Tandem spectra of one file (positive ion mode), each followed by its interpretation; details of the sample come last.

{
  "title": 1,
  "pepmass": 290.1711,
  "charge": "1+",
  "peak_list": [[60.045,9,"C2H6NO+"],[69.070,3,"C5H9+"],[70.065,7,"C4H8N+"],[71.068,2],[72.081,2,"C4H10N+"],[86.096,100,"C5H12N+"],[120.080,3],[125.108,2],[131.081,3,"C5H11N2O2+"],[159.076,5,"C6H11N2O3+"],[173.128,35],[177.087,34,"C6H13N2O4+"],[201.123,9]]
}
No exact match. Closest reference: Leu-Glu, CC(C)CC(N)C(=O)NC(CCC(=O)O)C(=O)O ([M+H]+ 261.1445), shifted by +29.0265 (+CH3N). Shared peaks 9, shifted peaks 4. Ion C12H24N3O5+, neutral C12H23N3O5. The scaffold is a hypothesis. Retention time: 140 s.

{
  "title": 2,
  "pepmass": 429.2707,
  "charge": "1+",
  "peak_list": [[70.065,100,"C4H8N+"],[71.068,2],[72.081,6,"C4H10N+"],[86.096,30,"C5H12N+"],[90.055,4,"C3H8NO2+"],[185.165,15,"C10H21N2O+"],[197.128,3],[199.108,35,"C9H15N2O3+"],[203.139,4,"C9H19N2O3+"],[213.160,2],[215.139,6,"C10H19N2O3+"],[217.118,92,"C9H17N2O4+"],[218.121,4],[225.123,3],[227.102,39,"C10H15N2O4+"]]
}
Likely formula C20H36N4O6 ([M+H]+, ion C20H37N4O6+). Class: Polypeptides. Estimated probability 0.96. Retention time: 156 s.

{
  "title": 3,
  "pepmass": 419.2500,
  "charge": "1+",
  "peak_list": [[60.045,4,"C2H6NO+"],[70.065,4],[72.081,31,"C4H10N+"],[74.060,7,"C3H8NO+"],[86.096,100,"C5H12N+"],[87.100,2],[120.065,12,"C4H10NO3+"],[130.050,3],[159.076,3],[159.113,6,"C7H15N2O2+"],[171.076,5,"C7H11N2O3+"],[185.165,72,"C10H21N2O+"],[186.168,4],[187.072,2],[187.108,8,"C8H15N2O3+"],[189.087,22,"C7H13N2O4+"],[207.097,23,"C7H15N2O5+"],[213.159,17,"C11H21N2O2+"],[270.144,3],[288.156,3],[302.171,2]]
}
Likely formula C18H34N4O7 ([M+H]+, ion C18H35N4O7+). Class: Polypeptides. Estimated probability 0.98. Retention time: 140 s.

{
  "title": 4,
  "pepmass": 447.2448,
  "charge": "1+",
  "peak_list": [[70.065,2],[86.096,100,"C5H12N+"],[87.055,2],[173.128,63,"C8H17N2O2+"],[201.123,21,"C9H17N2O3+"],[247.129,16,"C10H19N2O5+"]]
}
Likely formula C19H34N4O8 ([M+H]+, ion C19H35N4O8+). Estimated probability 1.00. Retention time: 172 s.

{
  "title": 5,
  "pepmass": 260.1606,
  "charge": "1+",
  "peak_list": [[83.060,34,"C4H7N2+"],[84.044,36,"C4H6NO+"],[86.096,48,"C5H12N+"],[101.071,11,"C4H9N2O+"],[129.066,6,"C5H9N2O2+"],[132.102,68,"C6H14NO2+"],[141.066,5,"C6H9N2O2+"],[143.118,6,"C7H15N2O+"],[196.144,19,"C10H18N3O+ (CH2O2 + H2O lost)"],[197.128,68,"C10H17N2O2+ (CH5NO2 lost)"],[198.112,4],[225.124,4],[242.150,100,"C11H20N3O3+ (H2O lost)"],[243.133,24,"C11H19N2O4+ (NH3 lost)"],[243.154,3]]
}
Likely formula C11H21N3O4 ([M+H]+, ion C11H22N3O4+). Class: Carboxylic acids and derivatives. Estimated probability 0.99. Retention time: 141 s.
Chance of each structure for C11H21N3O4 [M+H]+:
- Gln-Ile, CCC(C)C(NC(=O)C(N)CCC(N)=O)C(=O)O 10%
- Gln-Leu, CC(C)CC(NC(=O)C(N)CCC(N)=O)C(=O)O 6%
- not listed 84%

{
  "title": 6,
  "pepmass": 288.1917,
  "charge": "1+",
  "peak_list": [[55.055,3],[70.065,3],[72.081,95,"C4H10N+"],[86.096,100,"C5H12N+"],[110.071,4,"C5H8N3+"],[185.165,71,"C10H21N2O+"],[189.123,29,"C8H17N2O3+ (C5H9NO lost)"],[213.159,8,"C11H21N2O2+ (C2H5NO2 lost)"]]
}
Likely formula C13H25N3O4 ([M+H]+, ion C13H26N3O4+). Class: Polypeptides. Estimated probability 0.99. Retention time: 149 s.
Chance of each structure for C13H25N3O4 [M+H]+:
- Ile-Val-Gly, CCC(C)C(N)C(=O)NC(C(=O)NCC(=O)O)C(C)C 43%
- Val-Ile-Gly, CCC(C)C(NC(=O)C(N)C(C)C)C(=O)NCC(=O)O 4%
- not listed 53%

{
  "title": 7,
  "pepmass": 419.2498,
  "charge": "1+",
  "peak_list": [[72.081,4],[86.096,100,"C5H12N+"],[87.100,3],[173.128,20,"C8H17N2O2+"],[183.113,5,"C9H15N2O2+"],[201.123,18,"C9H17N2O3+"],[219.134,9,"C9H19N2O4+"]]
}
Likely formula C18H34N4O7 ([M+H]+, ion C18H35N4O7+). Class: Polypeptides. Estimated probability 0.97. Retention time: 172 s.

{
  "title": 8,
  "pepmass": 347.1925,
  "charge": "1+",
  "peak_list": [[72.081,21,"C4H10N+"],[73.084,5],[74.060,48,"C3H8NO+"],[84.044,7,"C4H6NO+"],[86.096,60,"C5H12N+"],[113.071,7,"C5H9N2O+"],[115.050,14,"C4H7N2O2+"],[117.102,6,"C5H13N2O+"],[131.081,53,"C5H11N2O2+"],[132.102,95,"C6H14NO2+"],[143.118,55,"C7H15N2O+"],[159.076,100,"C6H11N2O3+"],[171.076,11,"C7H11N2O3+"],[171.113,8,"C8H15N2O2+"],[189.087,10,"C7H13N2O4+"],[189.123,71,"C8H17N2O3+"],[198.087,8,"C8H12N3O3+"],[201.123,6,"C9H17N2O3+"],[216.098,35,"C8H14N3O4+"],[228.134,8,"C10H18N3O3+"],[229.138,5],[246.144,17,"C10H20N3O4+"]]
}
Likely formula C14H26N4O6 ([M+H]+, ion C14H27N4O6+). Class: Polypeptides. Estimated probability 0.99. Retention time: 153 s.
Chance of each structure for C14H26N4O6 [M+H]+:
- CC(C)CC(NC(=O)CNC(=O)CNC(=O)C(N)C(C)O)C(=O)O (in silico) 14%
- CCC(C)C(NC(=O)CNC(=O)CNC(=O)C(N)C(C)O)C(=O)O (in silico) 5%
- not listed 81%

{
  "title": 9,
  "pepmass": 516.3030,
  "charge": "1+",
  "peak_list": [[55.055,3],[70.065,5,"C4H8N+"],[72.081,100,"C4H10N+"],[86.096,44,"C5H12N+"],[183.113,4],[183.149,7,"C10H19N2O+"],[184.153,5],[185.165,15,"C10H21N2O+"],[187.108,6,"C8H15N2O3+"],[187.144,2],[189.123,12,"C8H17N2O3+"],[199.180,3],[201.123,12,"C9H17N2O3+"],[211.144,3],[212.148,3],[213.160,9,"C11H21N2O2+"],[215.102,6,"C9H15N2O4+"],[229.118,62,"C10H17N2O4+"],[230.122,3],[282.181,3],[300.192,5,"C14H26N3O4+"],[328.186,14,"C15H26N3O5+"]]
}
Likely formula C23H41N5O8 ([M+H]+, ion C23H42N5O8+). Class: Carboxylic acids and derivatives. Estimated probability 0.94. Retention time: 196 s.

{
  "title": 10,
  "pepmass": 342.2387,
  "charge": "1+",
  "peak_list": [[70.065,51,"C4H8N+"],[86.096,18,"C5H12N+"],[183.149,7,"C10H19N2O+"],[211.144,5,"C11H19N2O2+"],[229.155,100,"C11H21N2O3+"],[230.158,4]]
}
Neutral formula C17H31N3O4 ([M+H]+); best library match diprotin A, SMILES CCC(C)C(N)C(=O)N1CCCC1C(=O)NC(C(=O)O)C(C)CC. A positional isomer or stereoisomer could give the same spectrum. Compound class: Organic acids and derivatives > Carboxylic acids and derivatives. Retention time: 194 s.

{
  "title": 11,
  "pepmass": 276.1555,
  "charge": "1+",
  "peak_list": [[60.045,42,"C2H6NO+"],[69.070,2],[70.029,3],[70.065,16,"C4H8N+"],[72.081,2],[86.096,100,"C5H12N+"],[87.099,3],[89.071,4,"C3H9N2O+"],[99.055,2],[110.071,4],[117.066,44,"C4H9N2O2+"],[132.102,68,"C6H14NO2+"],[143.118,52,"C7H15N2O+"],[145.061,36,"C5H9N2O3+"],[156.077,9,"C6H10N3O2+"],[171.113,6,"C8H15N2O2+"],[173.129,3],[189.123,55,"C8H17N2O3+ (C3H5NO2 lost)"]]
}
Ion formula C11H22N3O5+; adduct and structure open. Class: Carboxylic acids and derivatives. May be an in-source fragment. Estimated probability 1.00. Retention time: 145 s.

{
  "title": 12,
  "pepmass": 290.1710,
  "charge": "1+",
  "peak_list": [[56.050,8,"C3H6N+"],[70.065,8,"C4H8N+"],[72.081,13,"C4H10N+"],[73.084,3],[74.060,100,"C3H8NO+"],[84.044,18,"C4H6NO+"],[86.060,7,"C4H8NO+"],[86.096,90,"C5H12N+"],[103.087,4,"C4H11N2O+"],[113.071,10,"C5H9N2O+"],[115.050,4,"C4H7N2O2+"],[131.081,59,"C5H11N2O2+"],[132.102,54,"C6H14NO2+"],[141.066,5,"C6H9N2O2+"],[143.118,67,"C7H15N2O+"],[144.121,7],[159.076,57,"C6H11N2O3+"],[171.113,10,"C8H15N2O2+"],[175.119,9],[189.123,75,"C8H17N2O3+"],[190.127,4]]
}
Likely formula C12H23N3O5 ([M+H]+, ion C12H24N3O5+). Class: Carboxylic acids and derivatives. Estimated probability 0.99. Retention time: 154 s.
Chance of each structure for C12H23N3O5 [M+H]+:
- Thr-Gly-Leu, CC(C)CC(NC(=O)CNC(=O)C(N)C(C)O)C(=O)O 29%
- Thr-Gly-Ile, CCC(C)C(NC(=O)CNC(=O)C(N)C(C)O)C(=O)O 13%
- not listed 58%

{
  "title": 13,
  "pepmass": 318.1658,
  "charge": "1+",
  "peak_list": [[70.065,5,"C4H8N+"],[72.081,12,"C4H10N+"],[74.060,5,"C3H8NO+"],[84.044,2],[86.096,33,"C5H12N+"],[88.039,3],[101.071,9,"C4H9N2O+"],[102.055,3],[115.087,8,"C5H11N2O+"],[128.107,4],[129.102,3],[132.102,30,"C6H14NO2+"],[141.066,51,"C6H9N2O2+"],[159.076,43,"C6H11N2O3+"],[173.128,100,"C8H17N2O2+"],[187.071,17,"C7H11N2O4+"],[187.107,3],[201.123,18,"C9H17N2O3+"],[212.091,4,"C10H14NO4+"],[217.154,3],[229.118,4],[247.129,12,"C10H19N2O5+ (C3H5NO lost)"]]
}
Likely formula C13H23N3O6 ([M+H]+, ion C13H24N3O6+). Estimated probability 0.99. Retention time: 150 s.

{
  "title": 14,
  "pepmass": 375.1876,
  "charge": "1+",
  "peak_list": [[70.065,54,"C4H8N+"],[74.060,16,"C3H8NO+"],[84.044,61,"C4H6NO+"],[86.096,100,"C5H12N+"],[102.055,19,"C4H8NO2+"],[132.102,37,"C6H14NO2+"],[147.077,9,"C5H11N2O3+"],[157.133,22,"C8H17N2O+"],[159.091,9,"C10H11N2+"],[181.061,23,"C8H9N2O3+"],[183.113,10,"C9H15N2O2+"],[191.103,20,"C7H15N2O4+"],[198.087,14,"C8H12N3O3+"],[199.071,16,"C8H11N2O4+"],[199.107,18,"C9H15N2O3+"],[201.123,11,"C9H17N2O3+"],[209.056,16],[216.097,9,"C8H14N3O4+"],[226.082,39,"C9H12N3O4+"],[229.118,9,"C10H17N2O4+"],[244.093,11,"C9H14N3O5+"],[294.144,41,"C14H20N3O4+ (CH7NO3 lost)"]]
}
Likely formula C15H26N4O7 ([M+H]+, ion C15H27N4O7+). Class: Polypeptides. Estimated probability 0.95. Retention time: 147 s.

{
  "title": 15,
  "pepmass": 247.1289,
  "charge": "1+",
  "peak_list": [[69.070,6,"C5H9+"],[70.029,3,"C3H4NO+"],[72.081,3,"C4H10N+"],[86.096,95,"C5H12N+"],[88.039,67,"C3H6NO2+"],[98.024,2,"C4H4NO2+"],[110.024,7,"C5H4NO2+"],[124.040,3,"C6H6NO2+"],[132.102,100,"C6H14NO2+"],[133.105,3],[141.102,41,"C7H13N2O+"],[155.118,4,"C8H15N2O+ (C2H4O4 lost)"],[156.102,6,"C8H14NO2+ (C2H5NO3 lost)"],[166.086,46,"C9H12NO2+ (CH7NO3 lost)"],[169.097,4,"C8H13N2O2+ (C2H6O3 lost)"],[183.113,12,"C9H15N2O2+ (CH2O2 + H2O lost)"],[184.097,7,"C9H14NO3+ (CH5NO2 lost)"],[187.108,25,"C8H15N2O3+ (C2H4O2 lost)"],[201.123,59,"C9H17N2O3+ (CH2O2 lost)"],[212.092,23,"C10H14NO4+ (H2O + NH3 lost)"],[229.118,4,"C10H17N2O4+ (H2O lost)"],[247.129,3,"precursor"]]
}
[M+H]+ of aspartylleucine (C10H18N2O5); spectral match. O=C(O)CC(N)C(=O)NC(CC(C)C)C(=O)O Regioisomers cannot be ruled out by MS2. Compound class: Carboxylic acids and derivatives. Retention time: 148 s.

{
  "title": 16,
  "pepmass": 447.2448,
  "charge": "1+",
  "peak_list": [[70.065,16,"C4H8N+"],[72.081,7,"C4H10N+"],[74.060,7,"C3H8NO+"],[86.096,12,"C5H12N+"],[101.071,7,"C4H9N2O+"],[120.081,5,"C8H10N+"],[128.107,4],[129.102,3],[132.102,8,"C6H14NO2+"],[141.102,4],[159.113,2],[173.128,100,"C8H17N2O2+"],[183.112,3],[187.108,4,"C8H15N2O3+"],[201.123,22,"C9H17N2O3+"],[203.102,5,"C8H15N2O4+"],[212.092,4,"C10H14NO4+"],[215.103,2],[217.133,7,"C13H17N2O+"],[229.118,4],[247.129,10,"C10H19N2O5+"],[300.155,5,"C13H22N3O5+"]]
}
Likely formula C19H34N4O8 ([M+H]+, ion C19H35N4O8+). Estimated probability 0.93. Retention time: 182 s.

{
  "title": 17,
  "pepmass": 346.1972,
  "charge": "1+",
  "peak_list": [[55.055,5,"C4H7+"],[72.081,100,"C4H10N+"],[86.096,16,"C5H12N+"],[88.039,2],[132.102,16,"C6H14NO2+"],[143.118,5,"C7H15N2O+"],[169.097,23,"C8H13N2O2+"],[183.112,3],[187.108,34,"C8H15N2O3+"],[201.123,14,"C9H17N2O3+"],[212.092,5,"C10H14NO4+"],[215.102,16,"C9H15N2O4+"],[229.118,8,"C10H17N2O4+"],[247.129,24,"C10H19N2O5+ (C5H9NO lost)"]]
}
Likely formula C15H27N3O6 ([M+H]+, ion C15H28N3O6+). Class: Polypeptides. Estimated probability 0.99. Retention time: 176 s.
Chance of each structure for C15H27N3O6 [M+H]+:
- Val-Asp-Ile, CCC(C)C(NC(=O)C(CC(=O)O)NC(=O)C(N)C(C)C)C(=O)O 9%
- Val-Asp-Leu, CC(C)CC(NC(=O)C(CC(=O)O)NC(=O)C(N)C(C)C)C(=O)O 7%
- not listed 84%

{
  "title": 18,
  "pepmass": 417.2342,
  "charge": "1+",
  "peak_list": [[55.055,2],[70.065,14,"C4H8N+"],[72.081,100,"C4H10N+"],[86.096,37,"C5H12N+"],[87.056,3],[129.102,6,"C6H13N2O+"],[148.060,15,"C5H10NO4+"],[157.098,6,"C7H13N2O2+"],[157.134,48,"C8H17N2O+"],[171.113,9,"C8H15N2O2+"],[173.129,4],[185.128,27,"C9H17N2O2+"],[185.164,5,"C10H21N2O+"],[198.076,2],[213.160,3],[215.103,2],[217.118,11,"C9H17N2O4+"],[233.113,16,"C9H17N2O5+"],[247.129,7,"C10H19N2O5+"]]
}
Likely formula C18H32N4O7 ([M+H]+, ion C18H33N4O7+). Class: Polypeptides. Estimated probability 0.98. Retention time: 158 s.
Chance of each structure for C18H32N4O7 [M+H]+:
- CC(C)CC(NC(=O)C(C)N)C(=O)NC(C(=O)NC(CC(=O)O)C(=O)O)C(C)C (in silico) 7%
- CCC(C)C(NC(=O)C(C)N)C(=O)NC(C(=O)NC(CC(=O)O)C(=O)O)C(C)C (in silico) 3%
- not listed 90%

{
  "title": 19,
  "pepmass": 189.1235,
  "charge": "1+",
  "peak_list": [[86.096,100,"C5H12N+"],[132.102,89,"C6H14NO2+ (C2H3NO lost)"],[143.118,50,"C7H15N2O+ (CH2O2 lost)"],[189.123,4,"precursor"]]
}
Ion formula C8H17N2O3+; adduct and structure open. Class: Carboxylic acids and derivatives. Estimated probability 1.00. Retention time: 143 s.

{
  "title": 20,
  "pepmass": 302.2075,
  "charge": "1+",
  "peak_list": [[70.065,2],[86.096,100,"C5H12N+"],[87.100,3],[189.123,13,"C8H17N2O3+"],[199.180,22,"C11H23N2O+"],[227.175,3]]
}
Likely formula C14H27N3O4 ([M+H]+, ion C14H28N3O4+). Estimated probability 0.95. Retention time: 162 s.

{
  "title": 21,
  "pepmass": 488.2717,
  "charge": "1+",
  "peak_list": [[70.065,60,"C4H8N+"],[86.060,20,"C4H8NO+"],[86.096,34,"C5H12N+"],[127.087,45,"C6H11N2O+"],[129.102,7,"C6H13N2O+"],[142.123,7,"C8H16NO+"],[143.081,6,"C6H11N2O2+"],[155.081,63,"C7H11N2O2+"],[171.076,17,"C7H11N2O3+"],[187.071,9,"C7H11N2O4+"],[187.144,13,"C9H19N2O2+"],[197.128,9,"C10H17N2O2+"],[199.108,16,"C9H15N2O3+"],[205.081,7,"C7H13N2O5+"],[217.118,100,"C9H17N2O4+"],[239.103,6,"C11H15N2O4+"],[254.149,7,"C12H20N3O3+"],[256.129,62,"C11H18N3O4+"],[274.139,34,"C11H20N3O5+"],[318.129,27,"C12H20N3O7+"],[341.144,6],[391.197,7,"C19H27N4O5+ (C2H11NO3 lost)"]]
}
Likely formula C21H37N5O8 ([M+H]+, ion C21H38N5O8+). Class: Polypeptides. Estimated probability 0.95. Retention time: 148 s.

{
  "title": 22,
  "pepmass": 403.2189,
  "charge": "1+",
  "peak_list": [[70.065,13,"C4H8N+"],[72.081,100,"C4H10N+"],[86.096,14,"C5H12N+"],[102.055,6,"C4H8NO2+"],[118.086,4],[129.102,2],[157.134,2],[159.076,3],[171.149,10,"C9H19N2O+"],[175.108,19,"C7H15N2O3+"],[183.113,9,"C9H15N2O2+"],[185.092,3],[185.165,4,"C10H21N2O+"],[187.071,3],[187.108,3],[189.123,4,"C8H17N2O3+"],[199.144,7,"C10H19N2O2+"],[201.123,52,"C9H17N2O3+"],[205.117,4],[211.108,7,"C10H15N2O3+"],[215.103,6,"C9H15N2O4+"],[229.118,38,"C10H17N2O4+"]]
}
Likely formula C17H30N4O7 ([M+H]+, ion C17H31N4O7+). Class: Polypeptides. Estimated probability 0.96. Retention time: 149 s.

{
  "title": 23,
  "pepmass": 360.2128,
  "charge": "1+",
  "peak_list": [[72.081,6,"C4H10N+"],[84.044,2],[86.096,100,"C5H12N+"],[102.055,10,"C4H8NO2+"],[118.086,6,"C5H12NO2+"],[183.113,14,"C9H15N2O2+"],[197.128,4],[201.123,3],[211.107,2],[215.139,50,"C10H19N2O3+"],[229.118,31,"C10H17N2O4+"],[243.134,13,"C11H19N2O4+"],[247.128,2]]
}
Likely formula C16H29N3O6 ([M+H]+, ion C16H30N3O6+). Estimated probability 0.99. Retention time: 176 s.
Chance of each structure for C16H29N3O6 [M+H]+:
- Ile-Glu-Val, CCC(C)C(N)C(=O)NC(CCC(=O)O)C(=O)NC(C(=O)O)C(C)C 43%
- Leu-Glu-Val, CC(C)CC(N)C(=O)NC(CCC(=O)O)C(=O)NC(C(=O)O)C(C)C 9%
- not listed 48%

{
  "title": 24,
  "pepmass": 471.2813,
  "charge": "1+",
  "peak_list": [[70.065,100,"C4H8N+"],[86.096,40,"C5H12N+"],[102.055,3],[130.065,5],[132.102,2,"C6H14NO2+"],[158.097,3],[169.133,3],[171.076,2],[183.149,6,"C10H19N2O+"],[197.128,2],[211.144,5,"C11H19N2O2+"],[213.102,2],[215.139,77,"C10H19N2O3+"],[227.102,3,"C10H15N2O4+"],[229.155,92,"C11H21N2O3+"],[230.129,5],[230.157,4],[243.134,5],[286.174,2],[302.171,3],[358.198,3,"C16H28N3O6+"]]
}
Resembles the [M+H]+ spectrum of diprotin A (CCC(C)C(N)C(=O)N1CCCC1C(=O)NC(C(=O)O)C(C)CC, m/z 342.2387); the precursor differs by +C5H7NO3. (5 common, 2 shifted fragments) That gives C22H38N4O7 ([M+H]+). The link is tentative. Retention time: 196 s.

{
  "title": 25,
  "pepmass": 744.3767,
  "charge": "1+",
  "peak_list": [[70.065,37,"C4H8N+"],[72.081,13,"C4H10N+"],[86.096,41,"C5H12N+"],[169.097,3],[185.092,15,"C8H13N2O3+"],[187.108,11,"C8H15N2O3+"],[213.087,100,"C9H13N2O4+"],[214.090,4],[215.103,13,"C9H15N2O4+"],[233.113,14,"C9H17N2O5+"],[266.149,4],[282.181,4],[284.160,6,"C13H22N3O4+"],[312.155,36,"C14H22N3O5+"],[313.157,2],[326.170,2],[348.142,2],[427.183,3],[445.193,28],[446.195,2]]
}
Ion formula C32H54N7O13+; adduct and structure open. Another ion of the same compound would help confirm this. Estimated probability 0.91. Retention time: 191 s.

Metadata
Study organism: Mammalia
Instrument: Q Exactive
Method: LC-MS/MS, Q Exactive, DDA
Extract: 50% methanol
Material: in vitro digested food
Data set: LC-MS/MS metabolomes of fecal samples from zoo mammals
